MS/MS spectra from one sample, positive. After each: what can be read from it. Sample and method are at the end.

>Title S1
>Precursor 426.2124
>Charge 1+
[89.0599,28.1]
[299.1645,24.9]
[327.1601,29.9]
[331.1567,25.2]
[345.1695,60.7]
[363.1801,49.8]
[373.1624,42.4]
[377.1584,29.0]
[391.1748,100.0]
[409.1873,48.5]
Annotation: C21H32NO8+; most likely C21H28O8 as [M+NH4]+. No structure assigned. RT 6.9 min.
Peak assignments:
409.1873 = C21H29O8+ loss of NH3
391.1748 = C21H27O7+ loss of H2O + NH3
363.1801 = C20H27O6+ loss of CH5NO2
345.1695 = C20H25O5+ loss of CH7NO3
327.1601 = C20H23O4+ loss of CH9NO4
299.1645 = C19H23O3+
89.0599 = C4H9O2+

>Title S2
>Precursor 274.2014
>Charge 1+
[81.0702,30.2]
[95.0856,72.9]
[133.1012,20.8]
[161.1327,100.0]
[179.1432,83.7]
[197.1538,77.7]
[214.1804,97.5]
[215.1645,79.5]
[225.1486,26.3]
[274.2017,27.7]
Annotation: The ion is C14H28NO4+. RT 6.9 min.
Peak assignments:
274.2017 = C14H28NO4+ (precursor)
225.1486 = C13H21O3+ loss of CH7NO
215.1645 = C12H23O3+ loss of C2H5NO
214.1804 = C12H24NO2+ loss of C2H4O2
197.1538 = C12H21O2+ loss of C2H7NO2
179.1432 = C12H19O+ loss of C2H9NO3
161.1327 = C12H17+
133.1012 = C10H13+
95.0856 = C7H11+
81.0702 = C6H9+

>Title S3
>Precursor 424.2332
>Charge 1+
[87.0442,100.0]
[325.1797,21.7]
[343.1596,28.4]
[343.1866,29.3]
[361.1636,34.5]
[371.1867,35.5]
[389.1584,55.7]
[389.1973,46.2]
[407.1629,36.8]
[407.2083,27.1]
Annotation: C22H34NO7+; most likely C22H30O7 as [M+NH4]+. No structure assigned. RT 6.9 min.
Peak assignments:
389.1973 = C22H29O6+ loss of H2O + NH3
371.1867 = C22H27O5+ loss of 2 H2O + NH3
325.1797 = C21H25O3+ loss of CH9NO4
87.0442 = C4H7O2+

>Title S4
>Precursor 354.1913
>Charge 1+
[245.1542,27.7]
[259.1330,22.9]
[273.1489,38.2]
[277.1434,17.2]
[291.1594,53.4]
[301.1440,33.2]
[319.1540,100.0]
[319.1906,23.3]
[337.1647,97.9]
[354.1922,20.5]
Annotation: C18H28NO6+; most likely C18H24O6 as [M+NH4]+. No structure assigned. RT 6.9 min.
Peak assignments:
354.1922 = C18H28NO6+ (precursor)
337.1647 = C18H25O6+ loss of NH3
319.1540 = C18H23O5+ loss of H2O + NH3
301.1440 = C18H21O4+ loss of 2 H2O + NH3
291.1594 = C17H23O4+ loss of CH5NO2
277.1434 = C16H21O4+ loss of C2H7NO2
273.1489 = C17H21O3+ loss of CH7NO3
259.1330 = C16H19O3+ loss of C2H9NO3
245.1542 = C16H21O2+

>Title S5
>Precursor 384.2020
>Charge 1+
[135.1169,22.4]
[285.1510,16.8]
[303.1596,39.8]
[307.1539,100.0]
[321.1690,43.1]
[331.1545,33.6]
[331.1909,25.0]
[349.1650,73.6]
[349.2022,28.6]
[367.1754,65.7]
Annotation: C19H30NO7+; most likely C19H26O7 as [M+NH4]+. No structure assigned. RT 6.9 min.
Peak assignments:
367.1754 = C19H27O7+ loss of NH3
349.1650 = C19H25O6+ loss of H2O + NH3
331.1545 = C19H23O5+ loss of 2 H2O + NH3
321.1690 = C18H25O5+ loss of CH5NO2
307.1539 = C17H23O5+ loss of C2H7NO2
303.1596 = C18H23O4+ loss of CH7NO3
135.1169 = C10H15+

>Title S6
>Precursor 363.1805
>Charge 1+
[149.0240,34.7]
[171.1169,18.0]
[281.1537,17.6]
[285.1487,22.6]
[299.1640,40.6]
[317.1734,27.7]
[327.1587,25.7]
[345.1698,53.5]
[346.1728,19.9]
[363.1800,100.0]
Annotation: C20H27O6+; most likely C20H26O6 as [M+H]+. No structure assigned. RT 6.9 min.
Peak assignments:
363.1800 = C20H27O6+ (precursor)
345.1698 = C20H25O5+ loss of H2O
327.1587 = C20H23O4+ loss of 2 H2O
299.1640 = C19H23O3+ loss of CH2O2 + H2O
285.1487 = C18H21O3+ loss of C2H6O3
281.1537 = C19H21O2+ loss of CH6O4
171.1169 = C13H15+
149.0240 = C8H5O3+

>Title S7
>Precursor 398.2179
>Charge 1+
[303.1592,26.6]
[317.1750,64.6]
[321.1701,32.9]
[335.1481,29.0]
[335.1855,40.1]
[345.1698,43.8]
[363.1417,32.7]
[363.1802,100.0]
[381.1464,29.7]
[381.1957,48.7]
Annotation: C20H32NO7+; most likely C20H28O7 as [M+NH4]+. No structure assigned. RT 7.0 min.
Peak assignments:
363.1802 = C20H27O6+ loss of H2O + NH3
345.1698 = C20H25O5+ loss of 2 H2O + NH3
335.1855 = C19H27O5+ loss of CH5NO2
321.1701 = C18H25O5+ loss of C2H7NO2
317.1750 = C19H25O4+ loss of CH7NO3
303.1592 = C18H23O4+ loss of C2H9NO3

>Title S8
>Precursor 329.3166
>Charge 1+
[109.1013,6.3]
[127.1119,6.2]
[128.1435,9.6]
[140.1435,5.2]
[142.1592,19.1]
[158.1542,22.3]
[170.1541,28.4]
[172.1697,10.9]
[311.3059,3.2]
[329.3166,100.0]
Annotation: The ion is C19H41N2O2+. RT 7.0 min.
Peak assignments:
329.3166 = C19H41N2O2+ (precursor)
311.3059 = C19H39N2O+ loss of H2O
172.1697 = C10H22NO+
170.1541 = C10H20NO+
158.1542 = C9H20NO+
142.1592 = C9H20N+
140.1435 = C9H18N+
128.1435 = C8H18N+
127.1119 = C8H15O+
109.1013 = C8H13+

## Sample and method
Source given for the study: Ocean Environmental Samples
Acquired on: Q Exactive
Sample metadata: method: Q Exactive LC-MS
Title: 220420 PlumesBlooms EnvMetabOrbi
